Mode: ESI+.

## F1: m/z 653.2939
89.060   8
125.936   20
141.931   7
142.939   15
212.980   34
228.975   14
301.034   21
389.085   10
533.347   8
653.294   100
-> No confident match or formula. Retention 6.3 min.

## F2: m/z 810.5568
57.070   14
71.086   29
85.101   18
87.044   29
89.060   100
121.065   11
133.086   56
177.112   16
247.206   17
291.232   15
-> Ion C41H80NO14+, likely [M+NH4]+ of C41H76O14; structure open. Retention 6.8 min.
Ranked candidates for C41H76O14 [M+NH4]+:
- 0.46 CCCCCCCCCc1ccc(OCCOCCOCCOCCOCCOCCOCCOCCOCCOCCOCCOCCOCCO)cc1
- 0.07 CCCCCCC(C)(C)c1ccc(OCCOCCOCCOCCOCCOCCOCCOCCOCCOCCOCCOCCOCCO)cc1
- 0.05 CCC(C)CCC(CC)c1ccc(OCCOCCOCCOCCOCCOCCOCCOCCOCCOCCOCCOCCOCCO)cc1
- 0.04 CCCCCC(C)(CC)c1ccc(OCCOCCOCCOCCOCCOCCOCCOCCOCCOCCOCCOCCOCCO)cc1
- 0.38 something else
Peak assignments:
- 291.232 C19H31O2+
- 247.206 C17H27O+
- 177.112 C8H17O4+
- 133.086 C6H13O3+
- 121.065 C8H9O+
- 89.060 C4H9O2+
- 87.044 C4H7O2+
- 85.101 C6H13+
- 71.086 C5H11+
- 57.070 C4H9+

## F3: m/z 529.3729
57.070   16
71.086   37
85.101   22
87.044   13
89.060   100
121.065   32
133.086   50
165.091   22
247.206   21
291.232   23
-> Ion C29H53O8+, likely [M+H]+ of C29H52O8; structure open. Retention 6.9 min.
Ranked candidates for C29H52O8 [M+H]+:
- 0.43 CCCCCCCCCc1ccc(OCCOCCOCCOCCOCCOCCOCCO)cc1
- 0.05 CCCCCCC(C)(C)c1ccc(OCCOCCOCCOCCOCCOCCOCCO)cc1
- 0.03 CCCCCCCCCc1ccccc1OCCOCCOCCOCCOCCOCCOCCO
- 0.49 something else
Peak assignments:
- 291.232 C19H31O2+
- 247.206 C17H27O+
- 165.091 C10H13O2+
- 121.065 C8H9O+
- 87.044 C4H7O2+
- 85.101 C6H13+
- 71.086 C5H11+
- 57.070 C4H9+

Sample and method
Source given for the study: environmental samples
Mass spectrometer: Q Exactive
Method: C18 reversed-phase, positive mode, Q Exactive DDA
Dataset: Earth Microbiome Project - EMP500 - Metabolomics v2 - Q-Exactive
